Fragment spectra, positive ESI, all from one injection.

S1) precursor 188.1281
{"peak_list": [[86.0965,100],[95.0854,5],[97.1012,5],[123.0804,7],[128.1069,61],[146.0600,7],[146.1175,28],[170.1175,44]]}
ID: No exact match. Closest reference: N-acetyl-l-leucine, CC(=O)NC(CC(C)C)C(=O)O ([M+H]+ 174.1125), shifted by +14.0157 (+CH2). That gives C9H17NO3 ([M+H]+). Most simply one more CH2 (methylated form or homolog), position undetermined. The scaffold is a hypothesis. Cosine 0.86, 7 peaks. Observed at 2.8 min.

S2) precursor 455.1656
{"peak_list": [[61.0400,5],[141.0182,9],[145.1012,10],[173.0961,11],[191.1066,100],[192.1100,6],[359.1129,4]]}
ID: Ion C20H27N2O10+, likely [M+H]+ of C20H26N2O10; structure open. (p = 0.93). Observed at 2.5 min.

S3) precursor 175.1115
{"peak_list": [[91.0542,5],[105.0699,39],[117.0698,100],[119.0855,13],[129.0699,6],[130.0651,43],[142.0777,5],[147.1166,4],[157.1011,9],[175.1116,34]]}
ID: Composition C12H15O+; not identified further. (p = 1.00). Observed at 2.6 min.

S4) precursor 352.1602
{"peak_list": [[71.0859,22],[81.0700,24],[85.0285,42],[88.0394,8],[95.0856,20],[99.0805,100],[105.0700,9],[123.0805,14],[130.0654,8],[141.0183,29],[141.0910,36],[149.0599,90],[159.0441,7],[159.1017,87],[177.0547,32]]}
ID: Ion C14H26NO9+, likely [M+NH4]+ of C14H22O9; structure open. (p = 0.94). Observed at 2.4 min.

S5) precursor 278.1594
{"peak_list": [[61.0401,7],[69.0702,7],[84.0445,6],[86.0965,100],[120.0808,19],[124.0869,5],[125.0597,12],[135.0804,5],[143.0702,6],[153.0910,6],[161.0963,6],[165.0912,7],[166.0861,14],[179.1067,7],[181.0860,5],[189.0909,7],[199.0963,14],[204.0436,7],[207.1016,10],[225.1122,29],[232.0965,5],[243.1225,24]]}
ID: Composition C12H24NO6+; not identified further. (p = 0.99). Observed at 2.5 min.

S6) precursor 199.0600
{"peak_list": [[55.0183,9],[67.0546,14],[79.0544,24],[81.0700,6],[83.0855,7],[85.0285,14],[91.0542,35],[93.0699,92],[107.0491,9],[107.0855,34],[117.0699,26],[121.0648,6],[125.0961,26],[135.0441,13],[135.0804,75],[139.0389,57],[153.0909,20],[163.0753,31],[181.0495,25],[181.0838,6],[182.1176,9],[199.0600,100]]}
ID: Composition C9H11O5+; not identified further. (p = 1.00). Observed at 2.6 min.

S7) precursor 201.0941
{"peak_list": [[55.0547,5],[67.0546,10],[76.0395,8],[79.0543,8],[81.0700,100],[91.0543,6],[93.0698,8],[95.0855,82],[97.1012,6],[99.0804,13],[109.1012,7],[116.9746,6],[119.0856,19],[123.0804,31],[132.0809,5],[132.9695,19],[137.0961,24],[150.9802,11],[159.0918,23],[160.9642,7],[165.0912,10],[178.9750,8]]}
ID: Composition C10H17O2S+; not identified further. (p = 0.96). Observed at 2.9 min.

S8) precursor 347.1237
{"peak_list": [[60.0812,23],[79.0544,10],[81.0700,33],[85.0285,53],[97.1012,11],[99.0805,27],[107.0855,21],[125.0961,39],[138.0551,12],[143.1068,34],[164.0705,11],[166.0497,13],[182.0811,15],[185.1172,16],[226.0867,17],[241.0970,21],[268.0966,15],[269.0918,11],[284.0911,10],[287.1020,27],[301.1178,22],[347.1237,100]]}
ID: Formula only (level 4): C17H18N2O6, [M+H]+. Observed at 2.5 min.

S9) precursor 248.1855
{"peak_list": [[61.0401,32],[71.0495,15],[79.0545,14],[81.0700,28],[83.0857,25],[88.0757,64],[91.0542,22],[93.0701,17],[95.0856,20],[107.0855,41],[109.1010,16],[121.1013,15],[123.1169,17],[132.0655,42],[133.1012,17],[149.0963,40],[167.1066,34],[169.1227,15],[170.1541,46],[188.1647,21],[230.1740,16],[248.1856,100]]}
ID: Best ion formula, uncertain: C12H26NO4+. (p = 0.73). Observed at 2.5 min.

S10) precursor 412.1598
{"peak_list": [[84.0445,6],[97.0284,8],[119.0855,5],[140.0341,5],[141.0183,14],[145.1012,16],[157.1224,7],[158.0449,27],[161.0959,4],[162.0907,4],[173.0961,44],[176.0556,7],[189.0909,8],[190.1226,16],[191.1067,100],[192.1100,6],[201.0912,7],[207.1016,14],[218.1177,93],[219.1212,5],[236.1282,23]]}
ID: Composition C19H26NO9+; not identified further. (p = 0.99). Observed at 2.7 min.

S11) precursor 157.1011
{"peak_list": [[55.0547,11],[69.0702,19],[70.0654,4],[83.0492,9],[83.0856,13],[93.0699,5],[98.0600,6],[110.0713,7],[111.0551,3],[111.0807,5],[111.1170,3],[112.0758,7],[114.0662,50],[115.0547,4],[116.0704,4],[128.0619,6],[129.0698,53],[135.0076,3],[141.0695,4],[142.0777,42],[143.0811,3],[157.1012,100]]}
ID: Composition C12H13+; not identified further. This ion alone may not settle the call. (p = 0.97). Observed at 2.6 min.

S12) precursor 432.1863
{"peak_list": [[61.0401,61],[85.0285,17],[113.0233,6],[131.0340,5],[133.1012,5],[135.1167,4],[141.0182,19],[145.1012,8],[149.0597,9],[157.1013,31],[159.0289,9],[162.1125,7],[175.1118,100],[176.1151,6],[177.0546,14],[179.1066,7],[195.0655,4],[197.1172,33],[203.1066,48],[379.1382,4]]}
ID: Ion C19H30NO10+, likely [M+NH4]+ of C19H26O10; structure open. (p = 0.93). Observed at 2.4 min.

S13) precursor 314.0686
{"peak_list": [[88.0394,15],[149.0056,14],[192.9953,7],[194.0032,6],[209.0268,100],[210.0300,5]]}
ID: Ion C13H16NO6S+, likely [M+H]+ of C13H15NO6S; structure open. (p = 0.91). Observed at 2.4 min.

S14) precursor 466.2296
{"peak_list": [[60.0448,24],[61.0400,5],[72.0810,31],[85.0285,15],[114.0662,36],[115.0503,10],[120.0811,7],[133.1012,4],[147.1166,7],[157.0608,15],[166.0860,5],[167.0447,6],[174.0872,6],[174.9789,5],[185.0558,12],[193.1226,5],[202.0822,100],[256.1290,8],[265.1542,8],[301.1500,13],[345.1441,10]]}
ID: Ion C21H32N5O7+, likely [M+H]+ of C21H31N5O7; structure open. (p = 0.97). Observed at 2.5 min.
Chance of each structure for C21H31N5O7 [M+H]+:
- CC(C)C(NC(=O)C(CC(N)=O)NC(=O)C(N)CO)C(=O)NC(Cc1ccccc1)C(=O)O (in silico) 0.22
- something else 0.78

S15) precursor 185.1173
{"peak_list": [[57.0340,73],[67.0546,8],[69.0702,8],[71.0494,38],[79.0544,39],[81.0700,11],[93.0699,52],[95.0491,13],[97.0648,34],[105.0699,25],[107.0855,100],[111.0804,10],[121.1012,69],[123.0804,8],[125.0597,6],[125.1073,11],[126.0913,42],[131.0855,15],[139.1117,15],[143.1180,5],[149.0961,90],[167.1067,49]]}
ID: Composition C10H17O3+; not identified further. (p = 0.99). Observed at 2.5 min.

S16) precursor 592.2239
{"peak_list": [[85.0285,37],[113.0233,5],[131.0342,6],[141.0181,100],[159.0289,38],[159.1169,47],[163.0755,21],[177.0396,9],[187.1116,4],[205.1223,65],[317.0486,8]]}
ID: Ion C25H38NO15+, likely [M+NH4]+ of C25H34O15; structure open. (p = 1.00). Observed at 2.8 min.

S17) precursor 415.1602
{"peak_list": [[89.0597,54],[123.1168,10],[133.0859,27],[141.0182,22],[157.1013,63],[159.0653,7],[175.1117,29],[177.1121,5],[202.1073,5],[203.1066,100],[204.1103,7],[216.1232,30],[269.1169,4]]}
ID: Ion C19H27O10+, likely [M+H]+ of C19H26O10; structure open. (p = 0.99). Observed at 2.6 min.

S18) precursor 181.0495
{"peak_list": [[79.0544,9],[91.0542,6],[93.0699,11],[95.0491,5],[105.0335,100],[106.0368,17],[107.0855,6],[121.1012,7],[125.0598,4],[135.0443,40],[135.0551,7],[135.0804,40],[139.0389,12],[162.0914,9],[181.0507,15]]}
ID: Ion C9H9O4+, likely [M+H]+ of C9H8O4; structure open. (p = 0.92). Observed at 2.6 min.

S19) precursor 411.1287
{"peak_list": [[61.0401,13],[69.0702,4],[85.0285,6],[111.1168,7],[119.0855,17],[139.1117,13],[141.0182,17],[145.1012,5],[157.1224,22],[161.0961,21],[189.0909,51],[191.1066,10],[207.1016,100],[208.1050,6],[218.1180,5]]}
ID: Composition C19H23O10+; not identified further. (p = 0.90). Observed at 2.7 min.

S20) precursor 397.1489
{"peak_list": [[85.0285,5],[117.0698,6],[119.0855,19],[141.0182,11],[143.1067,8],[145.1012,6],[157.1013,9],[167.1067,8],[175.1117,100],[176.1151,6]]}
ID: Composition C19H25O9+; not identified further. (p = 0.91). Observed at 2.5 min.

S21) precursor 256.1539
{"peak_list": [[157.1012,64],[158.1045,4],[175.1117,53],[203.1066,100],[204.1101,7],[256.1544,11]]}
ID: Ion C13H22NO4+, likely [M+NH4]+ of C13H18O4; structure open. (p = 0.98). Observed at 2.9 min.

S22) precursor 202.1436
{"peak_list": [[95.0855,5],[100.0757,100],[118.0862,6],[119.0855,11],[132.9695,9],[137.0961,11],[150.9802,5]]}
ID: Ion C10H20NO3+, likely [M+H]+ of C10H19NO3; structure open. (p = 0.95). Observed at 2.7 min.

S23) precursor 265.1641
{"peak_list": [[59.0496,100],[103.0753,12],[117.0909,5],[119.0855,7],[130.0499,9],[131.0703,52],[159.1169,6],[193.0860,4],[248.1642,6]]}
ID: Ion C12H25O6+, likely [M+H]+ of C12H24O6; structure open. (p = 0.95). Observed at 2.9 min.
Chance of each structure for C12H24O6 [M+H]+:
- 2-[2-(2-hydroxypropoxy)propoxy]propyl 2-hydroxypropanoate, CC(O)COC(C)COC(C)COC(=O)C(C)O 0.09
- CC(O)COC(C)COC(C)COC(C)C(=O)O (in silico) 0.09
- something else 0.82

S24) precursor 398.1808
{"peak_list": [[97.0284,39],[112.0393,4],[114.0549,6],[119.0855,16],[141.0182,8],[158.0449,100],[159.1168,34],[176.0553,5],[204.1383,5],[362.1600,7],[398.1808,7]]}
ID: Composition C19H28NO8+; not identified further. (p = 0.97). Observed at 2.7 min.

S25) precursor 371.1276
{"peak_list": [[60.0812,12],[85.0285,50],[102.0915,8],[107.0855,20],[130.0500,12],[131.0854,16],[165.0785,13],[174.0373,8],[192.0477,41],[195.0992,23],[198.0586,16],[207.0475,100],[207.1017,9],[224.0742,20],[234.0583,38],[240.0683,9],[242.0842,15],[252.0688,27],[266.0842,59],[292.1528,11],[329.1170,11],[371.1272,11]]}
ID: Ion C16H23N2O6S+, likely [M+H]+ of C16H22N2O6S; structure open. Likely class: Carboxylic acids and derivatives. (p = 0.93). Observed at 2.7 min.

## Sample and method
Species: Homo sapiens
Instrument: Q Exactive
Method: C18 RP-UHPLC, positive mode, Q Exactive
Material: urine
Data set: IIN - Seed Urine Data
